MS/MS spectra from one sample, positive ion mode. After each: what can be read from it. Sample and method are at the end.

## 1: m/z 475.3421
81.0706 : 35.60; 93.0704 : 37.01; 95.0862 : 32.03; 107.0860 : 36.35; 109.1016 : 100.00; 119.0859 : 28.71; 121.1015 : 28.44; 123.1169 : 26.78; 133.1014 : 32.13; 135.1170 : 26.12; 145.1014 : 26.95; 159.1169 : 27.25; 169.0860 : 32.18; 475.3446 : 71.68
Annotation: The ion is C29H47O5+. Retention time: 10.8 min.
Assigned peaks: 81.0706: C6H9+; 93.0704: C7H9+; 95.0862: C7H11+; 107.0860: C8H11+; 109.1016: C8H13+; 119.0859: C9H11+; 121.1015: C9H13+; 123.1169: C9H15+; 133.1014: C10H13+; 135.1170: C10H15+; 145.1014: C11H13+; 159.1169: C12H15+; 169.0860: C9H13O3+; 475.3446: precursor

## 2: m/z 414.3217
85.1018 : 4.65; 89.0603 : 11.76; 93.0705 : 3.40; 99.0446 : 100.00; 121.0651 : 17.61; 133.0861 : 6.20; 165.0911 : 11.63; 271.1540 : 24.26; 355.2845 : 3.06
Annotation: The ion is C23H44NO5+. Retention time: 10.7 min.
Assigned peaks: 85.1018: C6H13+; 99.0446: C5H7O2+; 121.0651: C8H9O+; 165.0911: C10H13O2+; 271.1540: C14H23O5+

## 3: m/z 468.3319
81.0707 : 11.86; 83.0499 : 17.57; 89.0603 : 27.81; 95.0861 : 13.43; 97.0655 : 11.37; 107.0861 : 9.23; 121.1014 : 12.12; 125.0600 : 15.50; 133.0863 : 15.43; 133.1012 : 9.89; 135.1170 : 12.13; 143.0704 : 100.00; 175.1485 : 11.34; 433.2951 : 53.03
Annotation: Likely formula C26H42O6 ([M+NH4]+, ion C26H46NO6+). Retention time: 10.9 min.
Assigned peaks: 81.0707: C6H9+; 83.0499: C5H7O+; 95.0861: C7H11+; 97.0655: C6H9O+; 107.0861: C8H11+; 121.1014: C9H13+; 125.0600: C7H9O2+; 133.1012: C10H13+; 135.1170: C10H15+; 143.0704: C7H11O3+; 175.1485: C13H19+; 433.2951: C26H41O5+ (loss of H2O + NH3)

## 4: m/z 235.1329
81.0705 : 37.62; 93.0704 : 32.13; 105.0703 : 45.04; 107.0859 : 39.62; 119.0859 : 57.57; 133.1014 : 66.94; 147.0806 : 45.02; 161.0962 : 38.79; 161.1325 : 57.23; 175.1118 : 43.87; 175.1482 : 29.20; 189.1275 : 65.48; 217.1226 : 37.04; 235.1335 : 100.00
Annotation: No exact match. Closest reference: 8a-methyl-3,5-dimethylidene-dodecahydronaphtho[2,3-b]furan-2-one, C=C1C(=O)OC2CC3(C)CCCC(=C)C3CC12 ([M+H]+ 233.1536), shifted by +1.9793 (+O -CH2). Ion C14H19O3+, neutral C14H18O3. Treat the relationship as a lead only. Retention time: 9.9 min.
Assigned peaks: 81.0705: C6H9+; 93.0704: C7H9+; 105.0703: C8H9+; 107.0859: C8H11+; 119.0859: C9H11+; 133.1014: C10H13+; 147.0806: C10H11O+ (loss of C4H8O2); 161.0962: C11H13O+ (loss of C3H6O2); 161.1325: C12H17+ (loss of C2H2O3); 175.1118: C12H15O+ (loss of C2H4O2); 189.1275: C13H17O+ (loss of CH2O2); 217.1226: C14H17O2+ (loss of H2O); 235.1335: precursor

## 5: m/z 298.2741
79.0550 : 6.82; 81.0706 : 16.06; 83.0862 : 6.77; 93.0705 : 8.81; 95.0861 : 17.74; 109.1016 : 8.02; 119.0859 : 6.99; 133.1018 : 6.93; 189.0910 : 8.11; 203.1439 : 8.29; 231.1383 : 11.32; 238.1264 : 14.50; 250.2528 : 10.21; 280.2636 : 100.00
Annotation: Likely formula C18H35NO2 ([M+H]+, ion C18H36NO2+). Retention time: 9.7 min.
Assigned peaks: 79.0550: C6H7+; 81.0706: C6H9+; 83.0862: C6H11+; 93.0705: C7H9+; 95.0861: C7H11+; 109.1016: C8H13+; 119.0859: C9H11+; 133.1018: C10H13+; 250.2528: C17H32N+ (loss of CH4O2); 280.2636: C18H34NO+ (loss of H2O)

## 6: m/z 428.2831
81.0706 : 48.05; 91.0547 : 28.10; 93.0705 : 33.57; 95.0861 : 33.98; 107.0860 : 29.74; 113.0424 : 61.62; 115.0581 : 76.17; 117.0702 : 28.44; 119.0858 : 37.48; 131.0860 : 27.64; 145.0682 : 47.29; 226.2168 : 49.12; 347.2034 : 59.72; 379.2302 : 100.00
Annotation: The ion is C23H42NO4S+. Retention time: 10.9 min.
Assigned peaks: 81.0706: C6H9+; 91.0547: C7H7+; 93.0705: C7H9+; 95.0861: C7H11+; 107.0860: C8H11+; 113.0424: C6H9S+; 115.0581: C6H11S+; 117.0702: C9H9+; 119.0858: C9H11+; 131.0860: C10H11+; 145.0682: C7H13OS+; 226.2168: C14H28NO+; 379.2302: C22H35O3S+ (loss of CH7NO)

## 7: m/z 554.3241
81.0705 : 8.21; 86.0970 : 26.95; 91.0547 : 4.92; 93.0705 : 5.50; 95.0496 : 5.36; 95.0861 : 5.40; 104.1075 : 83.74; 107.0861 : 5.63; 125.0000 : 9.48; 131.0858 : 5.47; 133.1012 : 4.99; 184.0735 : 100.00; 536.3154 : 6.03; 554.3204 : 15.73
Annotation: Fragments are those of a lysophosphatidylcholine. Mass fits LPC 21:6, C29H48NO7P, as [M+H]+. Retention time: 9.9 min.
Assigned peaks: 81.0705: C6H9+; 86.0970: C5H12N+; 91.0547: C7H7+; 93.0705: C7H9+; 95.0496: C6H7O+; 95.0861: C7H11+; 104.1075: C5H14NO+; 107.0861: C8H11+; 125.0000: C2H6O4P+; 131.0858: C10H11+; 133.1012: C10H13+; 184.0735: C5H15NO4P+; 536.3154: C29H47NO6P+ (loss of H2O); 554.3204: precursor

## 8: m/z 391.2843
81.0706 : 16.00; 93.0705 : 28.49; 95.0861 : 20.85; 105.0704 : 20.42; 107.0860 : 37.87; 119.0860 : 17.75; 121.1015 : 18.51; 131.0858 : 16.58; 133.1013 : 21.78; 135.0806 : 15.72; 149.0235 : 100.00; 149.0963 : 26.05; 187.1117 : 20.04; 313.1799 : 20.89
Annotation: Likely formula C24H38O4 ([M+H]+, ion C24H39O4+). Retention time: 9.9 min.
Assigned peaks: 81.0706: C6H9+; 93.0705: C7H9+; 95.0861: C7H11+; 105.0704: C8H9+; 107.0860: C8H11+; 119.0860: C9H11+; 121.1015: C9H13+; 131.0858: C10H11+; 133.1013: C10H13+; 135.0806: C9H11O+; 149.0235: C8H5O3+; 149.0963: C10H13O+; 187.1117: C13H15O+
Chance of each structure for C24H38O4 [M+H]+: Dioctyl Phthalate, CCCCCCCCOC(=O)c1ccccc1C(=O)OCCCCCCCC 16%; Diisooctyl phthalate, CC(C)CCCCCOC(=O)c1ccccc1C(=O)OCCCCCC(C)C 4%; other 80%

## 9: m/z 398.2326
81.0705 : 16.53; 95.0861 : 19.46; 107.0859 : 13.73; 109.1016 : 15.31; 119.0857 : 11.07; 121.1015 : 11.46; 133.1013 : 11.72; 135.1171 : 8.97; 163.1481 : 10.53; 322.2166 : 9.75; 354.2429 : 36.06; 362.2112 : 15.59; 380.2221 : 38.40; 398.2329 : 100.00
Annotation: The ion is C24H32NO4+. Retention time: 10.8 min.
Assigned peaks: 81.0705: C6H9+; 95.0861: C7H11+; 107.0859: C8H11+; 109.1016: C8H13+; 119.0857: C9H11+; 121.1015: C9H13+; 133.1013: C10H13+; 135.1171: C10H15+; 163.1481: C12H19+; 322.2166: C22H28NO+ (loss of C2H4O3); 354.2429: C23H32NO2+ (loss of CO2); 380.2221: C24H30NO3+ (loss of H2O); 398.2329: precursor

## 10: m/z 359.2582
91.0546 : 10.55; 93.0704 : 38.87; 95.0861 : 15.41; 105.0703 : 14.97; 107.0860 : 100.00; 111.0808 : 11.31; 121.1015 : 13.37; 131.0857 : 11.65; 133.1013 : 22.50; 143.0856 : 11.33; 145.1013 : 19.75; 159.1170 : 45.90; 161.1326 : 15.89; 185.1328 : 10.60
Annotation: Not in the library, but it fragments like Bufalin (CC12CCC(O)CC1CCC1C2CCC2(C)C(c3ccc(=O)oc3)CCC12O) offset by -27.9949 = -CO. Formula C23H34O3, [M+H]+. The scaffold is a hypothesis. Retention time: 10.9 min.
Assigned peaks: 91.0546: C7H7+; 93.0704: C7H9+; 95.0861: C7H11+; 105.0703: C8H9+; 107.0860: C8H11+; 121.1015: C9H13+; 131.0857: C10H11+; 133.1013: C10H13+; 143.0856: C11H11+; 145.1013: C11H13+; 159.1170: C12H15+; 161.1326: C12H17+; 185.1328: C14H17+

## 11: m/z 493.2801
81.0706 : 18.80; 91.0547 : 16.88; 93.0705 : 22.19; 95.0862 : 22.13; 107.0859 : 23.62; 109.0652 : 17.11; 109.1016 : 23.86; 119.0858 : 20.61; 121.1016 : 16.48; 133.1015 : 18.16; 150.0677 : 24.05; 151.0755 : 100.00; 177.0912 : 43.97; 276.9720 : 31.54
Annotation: The ion is C27H41O8+. Retention time: 9.8 min.
Assigned peaks: 81.0706: C6H9+; 91.0547: C7H7+; 93.0705: C7H9+; 95.0862: C7H11+; 107.0859: C8H11+; 109.0652: C7H9O+; 109.1016: C8H13+; 119.0858: C9H11+; 121.1016: C9H13+; 133.1015: C10H13+; 150.0677: C9H10O2+•; 151.0755: C9H11O2+; 177.0912: C11H13O2+

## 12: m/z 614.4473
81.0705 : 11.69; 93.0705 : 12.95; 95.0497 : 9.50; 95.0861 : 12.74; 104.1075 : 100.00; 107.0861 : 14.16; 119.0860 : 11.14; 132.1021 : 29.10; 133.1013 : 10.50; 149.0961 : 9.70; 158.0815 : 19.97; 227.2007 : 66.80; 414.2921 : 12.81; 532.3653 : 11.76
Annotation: The ion is C30H64NO11+. Retention time: 10.6 min.
Assigned peaks: 81.0705: C6H9+; 93.0705: C7H9+; 95.0497: C6H7O+; 95.0861: C7H11+; 107.0861: C8H11+; 119.0860: C9H11+; 133.1013: C10H13+; 149.0961: C10H13O+; 158.0815: C7H12NO3+; 227.2007: C14H27O2+

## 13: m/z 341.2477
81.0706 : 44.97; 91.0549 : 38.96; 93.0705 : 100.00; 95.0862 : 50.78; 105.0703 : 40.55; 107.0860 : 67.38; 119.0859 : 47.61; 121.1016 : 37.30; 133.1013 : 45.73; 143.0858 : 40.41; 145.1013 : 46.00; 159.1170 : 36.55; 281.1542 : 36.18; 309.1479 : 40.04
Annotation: The ion is C23H33O2+. Retention time: 10.4 min.
Assigned peaks: 81.0706: C6H9+; 91.0549: C7H7+; 93.0705: C7H9+; 95.0862: C7H11+; 105.0703: C8H9+; 107.0860: C8H11+; 119.0859: C9H11+; 121.1016: C9H13+; 133.1013: C10H13+; 143.0858: C11H11+; 145.1013: C11H13+; 159.1170: C12H15+

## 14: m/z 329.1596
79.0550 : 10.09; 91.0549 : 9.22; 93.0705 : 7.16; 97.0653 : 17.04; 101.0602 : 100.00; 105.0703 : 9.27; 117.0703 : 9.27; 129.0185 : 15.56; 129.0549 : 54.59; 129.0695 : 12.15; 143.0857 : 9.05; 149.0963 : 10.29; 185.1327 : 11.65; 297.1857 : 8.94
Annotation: The ion is C16H25O7+. Retention time: 10.8 min.
Assigned peaks: 79.0550: C6H7+; 91.0549: C7H7+; 93.0705: C7H9+; 97.0653: C6H9O+; 101.0602: C5H9O2+; 105.0703: C8H9+; 117.0703: C9H9+; 129.0185: C5H5O4+; 129.0549: C6H9O3+; 129.0695: C10H9+; 143.0857: C11H11+; 149.0963: C10H13O+; 185.1327: C14H17+

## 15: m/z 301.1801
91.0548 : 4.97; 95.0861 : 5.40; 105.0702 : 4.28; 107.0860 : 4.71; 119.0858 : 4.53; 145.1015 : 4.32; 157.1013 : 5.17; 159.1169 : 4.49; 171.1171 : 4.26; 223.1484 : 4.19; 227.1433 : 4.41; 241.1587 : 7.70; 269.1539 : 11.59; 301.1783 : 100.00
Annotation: Unknown. Retention time: 10.3 min.

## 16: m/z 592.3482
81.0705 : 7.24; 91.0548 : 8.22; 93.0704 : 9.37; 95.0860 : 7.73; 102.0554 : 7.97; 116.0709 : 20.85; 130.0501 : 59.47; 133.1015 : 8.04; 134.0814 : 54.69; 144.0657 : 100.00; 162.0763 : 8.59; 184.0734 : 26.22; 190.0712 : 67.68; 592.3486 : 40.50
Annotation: Formula only (level 4): ion C32H50NO9+; adduct uncertain. Retention time: 10.0 min.
Assigned peaks: 81.0705: C6H9+; 91.0548: C7H7+; 93.0704: C7H9+; 95.0860: C7H11+; 102.0554: C4H8NO2+; 116.0709: C5H10NO2+; 130.0501: C5H8NO3+; 133.1015: C10H13+; 134.0814: C5H12NO3+; 144.0657: C6H10NO3+; 162.0763: C6H12NO4+; 184.0734: C9H12O4+•; 190.0712: C7H12NO5+; 592.3486: precursor

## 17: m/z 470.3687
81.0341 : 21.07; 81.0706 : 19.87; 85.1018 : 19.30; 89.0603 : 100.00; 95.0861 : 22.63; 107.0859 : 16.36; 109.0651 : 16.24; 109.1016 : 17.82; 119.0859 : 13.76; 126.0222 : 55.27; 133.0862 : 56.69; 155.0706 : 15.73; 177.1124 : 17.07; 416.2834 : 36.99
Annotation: Likely formula C23H48O8 ([M+NH4]+, ion C23H52NO8+). Retention time: 10.0 min.
Assigned peaks: 81.0341: C5H5O+; 81.0706: C6H9+; 85.1018: C6H13+; 89.0603: C4H9O2+; 95.0861: C7H11+; 107.0859: C8H11+; 109.0651: C7H9O+; 109.1016: C8H13+; 119.0859: C9H11+; 133.0862: C6H13O3+; 155.0706: C8H11O3+; 177.1124: C8H17O4+
Chance of each structure for C23H48O8 [M+NH4]+: CCCCCCCCCOCCOCCOCCOCCOCCOCCOCCO 22%; other 78%

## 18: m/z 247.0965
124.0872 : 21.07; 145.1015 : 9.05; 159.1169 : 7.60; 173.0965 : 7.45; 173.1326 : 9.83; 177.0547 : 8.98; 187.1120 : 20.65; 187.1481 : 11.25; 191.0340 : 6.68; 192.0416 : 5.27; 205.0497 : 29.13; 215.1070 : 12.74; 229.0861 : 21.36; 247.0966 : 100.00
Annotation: The ion is C14H15O4+. Retention time: 9.9 min.
Assigned peaks: 145.1015: C11H13+; 159.1169: C12H15+ (loss of C2O4); 173.0965: C12H13O+ (loss of C2H2O3); 177.0547: C10H9O3+ (loss of C4H6O); 191.0340: C10H7O4+ (loss of C4H8); 192.0416: C10H8O4+•; 205.0497: C11H9O4+ (loss of C3H6); 229.0861: C14H13O3+ (loss of H2O); 247.0966: precursor

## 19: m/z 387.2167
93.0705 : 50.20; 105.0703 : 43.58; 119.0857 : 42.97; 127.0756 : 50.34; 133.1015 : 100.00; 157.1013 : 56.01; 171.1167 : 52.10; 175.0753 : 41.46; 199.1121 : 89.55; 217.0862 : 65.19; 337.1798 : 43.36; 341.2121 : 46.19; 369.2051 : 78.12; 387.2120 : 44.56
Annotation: The ion is C23H31O5+. Retention time: 10.6 min.
Assigned peaks: 93.0705: C7H9+; 105.0703: C8H9+; 119.0857: C9H11+; 127.0756: C7H11O2+; 133.1015: C10H13+; 157.1013: C12H13+; 171.1167: C13H15+; 175.0753: C11H11O2+; 199.1121: C14H15O+; 217.0862: C13H13O3+; 337.1798: C22H25O3+ (loss of CH6O2); 341.2121: C22H29O3+ (loss of CH2O2)

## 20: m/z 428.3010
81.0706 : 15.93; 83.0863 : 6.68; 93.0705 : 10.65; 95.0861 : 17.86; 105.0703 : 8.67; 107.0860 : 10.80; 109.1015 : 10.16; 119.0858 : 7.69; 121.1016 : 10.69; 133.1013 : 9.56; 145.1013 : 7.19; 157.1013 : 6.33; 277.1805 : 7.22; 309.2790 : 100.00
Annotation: Likely formula C23H38O6 ([M+NH4]+, ion C23H42NO6+). Retention time: 10.5 min.
Assigned peaks: 81.0706: C6H9+; 83.0863: C6H11+; 93.0705: C7H9+; 95.0861: C7H11+; 105.0703: C8H9+; 107.0860: C8H11+; 109.1015: C8H13+; 119.0858: C9H11+; 121.1016: C9H13+; 133.1013: C10H13+; 145.1013: C11H13+; 157.1013: C12H13+; 309.2790: C20H37O2+

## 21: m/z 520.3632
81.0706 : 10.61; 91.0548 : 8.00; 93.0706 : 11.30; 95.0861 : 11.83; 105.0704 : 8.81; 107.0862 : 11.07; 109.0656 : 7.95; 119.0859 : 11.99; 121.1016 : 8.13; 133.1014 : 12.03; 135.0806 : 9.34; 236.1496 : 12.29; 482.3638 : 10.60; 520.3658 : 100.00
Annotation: lyso-DGTS or lyso-DGTA betaine lipid; LDGTS 20:5; C30H49NO6; [M+H]+. Double-bond position and branching are not determined. Retention time: 9.9 min.
Assigned peaks: 81.0706: C6H9+; 91.0548: C7H7+; 93.0706: C7H9+; 95.0861: C7H11+; 105.0704: C8H9+; 107.0862: C8H11+; 109.0656: C7H9O+; 119.0859: C9H11+; 121.1016: C9H13+; 133.1014: C10H13+; 135.0806: C9H11O+; 236.1496: C10H22NO5+; 520.3658: precursor

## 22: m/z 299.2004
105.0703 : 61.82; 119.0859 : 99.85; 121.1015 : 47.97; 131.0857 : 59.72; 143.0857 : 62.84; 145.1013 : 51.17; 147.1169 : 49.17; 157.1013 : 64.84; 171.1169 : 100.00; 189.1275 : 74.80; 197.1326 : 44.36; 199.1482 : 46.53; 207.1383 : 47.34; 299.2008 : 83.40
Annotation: The ion is C20H27O2+. Retention time: 9.9 min.
Assigned peaks: 105.0703: C8H9+; 119.0859: C9H11+; 121.1015: C9H13+; 131.0857: C10H11+; 143.0857: C11H11+; 145.1013: C11H13+; 147.1169: C11H15+; 157.1013: C12H13+; 171.1169: C13H15+; 189.1275: C13H17O+; 197.1326: C15H17+; 199.1482: C15H19+; 207.1383: C13H19O2+ (loss of C7H8); 299.2008: precursor

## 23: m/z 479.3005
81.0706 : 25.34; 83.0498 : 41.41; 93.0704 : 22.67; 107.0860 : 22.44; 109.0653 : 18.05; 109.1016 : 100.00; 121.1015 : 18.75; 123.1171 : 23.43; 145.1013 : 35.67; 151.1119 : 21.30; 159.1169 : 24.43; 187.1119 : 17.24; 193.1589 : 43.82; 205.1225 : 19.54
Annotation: The ion is C27H43O7+. Retention time: 10.3 min.
Assigned peaks: 81.0706: C6H9+; 83.0498: C5H7O+; 93.0704: C7H9+; 107.0860: C8H11+; 109.0653: C7H9O+; 109.1016: C8H13+; 121.1015: C9H13+; 123.1171: C9H15+; 145.1013: C11H13+; 151.1119: C10H15O+; 159.1169: C12H15+; 187.1119: C13H15O+; 193.1589: C13H21O+; 205.1225: C13H17O2+

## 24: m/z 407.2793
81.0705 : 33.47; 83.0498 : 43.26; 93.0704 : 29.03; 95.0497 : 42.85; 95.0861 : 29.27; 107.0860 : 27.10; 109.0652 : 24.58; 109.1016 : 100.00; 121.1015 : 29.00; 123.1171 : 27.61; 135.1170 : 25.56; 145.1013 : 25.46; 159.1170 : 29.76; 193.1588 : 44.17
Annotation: The ion is C24H39O5+. Retention time: 10.2 min.
Assigned peaks: 81.0705: C6H9+; 83.0498: C5H7O+; 93.0704: C7H9+; 95.0497: C6H7O+; 95.0861: C7H11+; 107.0860: C8H11+; 109.0652: C7H9O+; 109.1016: C8H13+; 121.1015: C9H13+; 123.1171: C9H15+; 135.1170: C10H15+; 145.1013: C11H13+; 159.1170: C12H15+; 193.1588: C13H21O+

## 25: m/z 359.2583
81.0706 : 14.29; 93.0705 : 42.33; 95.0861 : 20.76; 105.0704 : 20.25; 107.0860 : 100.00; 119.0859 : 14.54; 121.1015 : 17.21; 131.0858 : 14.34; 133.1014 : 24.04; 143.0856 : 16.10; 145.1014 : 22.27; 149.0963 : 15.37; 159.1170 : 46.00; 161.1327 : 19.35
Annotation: Level 3: related to the [M+H]+ ion of Bufalin, CC12CCC(O)CC1CCC1C2CCC2(C)C(c3ccc(=O)oc3)CCC12O, with -CO (-27.9949 Da). Formula C23H34O3, [M+H]+. The formula is firmer than the structure. Retention time: 10.4 min.
Assigned peaks: 81.0706: C6H9+; 93.0705: C7H9+; 95.0861: C7H11+; 105.0704: C8H9+; 107.0860: C8H11+; 119.0859: C9H11+; 121.1015: C9H13+; 131.0858: C10H11+; 133.1014: C10H13+; 143.0856: C11H11+; 145.1014: C11H13+; 159.1170: C12H15+; 161.1327: C12H17+

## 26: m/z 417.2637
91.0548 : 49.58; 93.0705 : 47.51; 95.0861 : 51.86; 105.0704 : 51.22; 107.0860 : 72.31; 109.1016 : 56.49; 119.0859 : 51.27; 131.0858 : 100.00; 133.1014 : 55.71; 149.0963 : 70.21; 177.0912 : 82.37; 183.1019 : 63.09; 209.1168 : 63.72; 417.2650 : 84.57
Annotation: The ion is C25H37O5+. Retention time: 10.8 min.
Assigned peaks: 91.0548: C7H7+; 93.0705: C7H9+; 95.0861: C7H11+; 105.0704: C8H9+; 107.0860: C8H11+; 109.1016: C8H13+; 119.0859: C9H11+; 131.0858: C10H11+; 133.1014: C10H13+; 149.0963: C10H13O+; 177.0912: C11H13O2+; 183.1019: C10H15O3+; 417.2650: precursor

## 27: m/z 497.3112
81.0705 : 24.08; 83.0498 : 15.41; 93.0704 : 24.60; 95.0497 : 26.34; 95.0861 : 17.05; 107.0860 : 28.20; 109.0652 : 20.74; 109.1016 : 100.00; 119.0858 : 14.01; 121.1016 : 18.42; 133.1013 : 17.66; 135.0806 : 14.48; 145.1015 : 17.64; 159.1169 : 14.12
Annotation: The ion is C27H45O8+. Retention time: 9.7 min.
Assigned peaks: 81.0705: C6H9+; 83.0498: C5H7O+; 93.0704: C7H9+; 95.0497: C6H7O+; 95.0861: C7H11+; 107.0860: C8H11+; 109.0652: C7H9O+; 109.1016: C8H13+; 119.0858: C9H11+; 121.1016: C9H13+; 133.1013: C10H13+; 135.0806: C9H11O+; 145.1015: C11H13+; 159.1169: C12H15+

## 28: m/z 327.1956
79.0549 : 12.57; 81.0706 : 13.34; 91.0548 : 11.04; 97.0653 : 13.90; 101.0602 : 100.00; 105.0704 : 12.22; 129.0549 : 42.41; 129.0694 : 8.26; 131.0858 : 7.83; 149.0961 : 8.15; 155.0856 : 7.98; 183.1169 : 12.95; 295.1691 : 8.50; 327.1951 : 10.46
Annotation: The ion is C21H27O3+. Retention time: 10.7 min.
Assigned peaks: 79.0549: C6H7+; 81.0706: C6H9+; 91.0548: C7H7+; 97.0653: C6H9O+; 101.0602: C5H9O2+; 105.0704: C8H9+; 129.0549: C6H9O3+; 129.0694: C10H9+; 131.0858: C10H11+; 149.0961: C10H13O+; 155.0856: C12H11+; 183.1169: C14H15+; 327.1951: precursor

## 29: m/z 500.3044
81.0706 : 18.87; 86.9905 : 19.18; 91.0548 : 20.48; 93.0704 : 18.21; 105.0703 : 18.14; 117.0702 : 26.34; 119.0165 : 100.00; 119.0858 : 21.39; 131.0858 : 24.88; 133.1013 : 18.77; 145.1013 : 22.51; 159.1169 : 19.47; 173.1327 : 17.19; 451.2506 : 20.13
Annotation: Likely formula C26H42O6S ([M+NH4]+, ion C26H46NO6S+). Retention time: 10.7 min.
Assigned peaks: 81.0706: C6H9+; 86.9905: C3H3OS+; 91.0548: C7H7+; 93.0704: C7H9+; 105.0703: C8H9+; 117.0702: C9H9+; 119.0165: C4H7O2S+; 119.0858: C9H11+; 131.0858: C10H11+; 133.1013: C10H13+; 145.1013: C11H13+; 159.1169: C12H15+; 173.1327: C13H17+

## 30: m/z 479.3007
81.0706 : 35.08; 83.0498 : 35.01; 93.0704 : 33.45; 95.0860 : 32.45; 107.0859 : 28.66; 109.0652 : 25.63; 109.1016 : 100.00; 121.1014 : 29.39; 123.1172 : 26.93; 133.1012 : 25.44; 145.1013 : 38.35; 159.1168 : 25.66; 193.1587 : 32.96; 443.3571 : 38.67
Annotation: The ion is C27H43O7+. Retention time: 10.7 min.
Assigned peaks: 81.0706: C6H9+; 83.0498: C5H7O+; 93.0704: C7H9+; 95.0860: C7H11+; 107.0859: C8H11+; 109.0652: C7H9O+; 109.1016: C8H13+; 121.1014: C9H13+; 123.1172: C9H15+; 133.1012: C10H13+; 145.1013: C11H13+; 159.1168: C12H15+; 193.1587: C13H21O+

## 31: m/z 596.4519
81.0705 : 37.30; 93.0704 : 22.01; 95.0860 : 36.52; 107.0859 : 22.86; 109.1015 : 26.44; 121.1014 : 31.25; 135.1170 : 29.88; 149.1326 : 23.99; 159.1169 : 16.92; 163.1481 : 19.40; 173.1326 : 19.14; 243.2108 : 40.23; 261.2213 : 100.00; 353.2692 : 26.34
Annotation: The ion is C34H62NO7+. Retention time: 9.8 min.
Assigned peaks: 81.0705: C6H9+; 93.0704: C7H9+; 95.0860: C7H11+; 107.0859: C8H11+; 109.1015: C8H13+; 121.1014: C9H13+; 135.1170: C10H15+; 149.1326: C11H17+; 159.1169: C12H15+; 163.1481: C12H19+; 173.1326: C13H17+; 243.2108: C18H27+; 261.2213: C18H29O+; 353.2692: C21H37O4+

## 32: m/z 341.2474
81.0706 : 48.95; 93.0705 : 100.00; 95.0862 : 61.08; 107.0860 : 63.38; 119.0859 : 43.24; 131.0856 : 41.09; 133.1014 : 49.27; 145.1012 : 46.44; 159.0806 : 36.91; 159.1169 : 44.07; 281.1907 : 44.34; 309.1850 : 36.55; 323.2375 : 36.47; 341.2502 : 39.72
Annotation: The ion is C23H33O2+. Retention time: 10.8 min.
Assigned peaks: 81.0706: C6H9+; 93.0705: C7H9+; 95.0862: C7H11+; 107.0860: C8H11+; 119.0859: C9H11+; 131.0856: C10H11+; 133.1014: C10H13+; 145.1012: C11H13+; 159.0806: C11H11O+; 159.1169: C12H15+; 281.1907: C20H25O+ (loss of C3H8O); 323.2375: C23H31O+ (loss of H2O); 341.2502: precursor

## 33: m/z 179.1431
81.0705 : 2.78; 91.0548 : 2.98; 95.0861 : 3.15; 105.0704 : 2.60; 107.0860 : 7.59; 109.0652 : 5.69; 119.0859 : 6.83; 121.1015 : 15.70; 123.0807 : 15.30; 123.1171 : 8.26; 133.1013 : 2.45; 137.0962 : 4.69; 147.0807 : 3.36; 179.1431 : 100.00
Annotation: Likely formula C12H18O ([M+H]+, ion C12H19O+). Retention time: 10.0 min.
Assigned peaks: 81.0705: C6H9+ (loss of C6H10O); 91.0548: C7H7+ (loss of C5H12O); 95.0861: C7H11+ (loss of C5H8O); 105.0704: C8H9+ (loss of C4H10O); 107.0860: C8H11+ (loss of C4H8O); 109.0652: C7H9O+ (loss of C5H10); 119.0859: C9H11+ (loss of C3H8O); 121.1015: C9H13+ (loss of C3H6O); 123.0807: C8H11O+ (loss of C4H8); 123.1171: C9H15+ (loss of C3H4O); 133.1013: C10H13+ (loss of C2H6O); 137.0962: C9H13O+ (loss of C3H6); 179.1431: precursor

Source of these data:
Source given for the study: environmental samples
MS platform: Q Exactive
Preparation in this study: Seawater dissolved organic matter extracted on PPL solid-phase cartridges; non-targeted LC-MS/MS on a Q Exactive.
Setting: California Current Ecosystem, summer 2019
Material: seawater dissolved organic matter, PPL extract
Extract: PPL solid-phase extraction
Project: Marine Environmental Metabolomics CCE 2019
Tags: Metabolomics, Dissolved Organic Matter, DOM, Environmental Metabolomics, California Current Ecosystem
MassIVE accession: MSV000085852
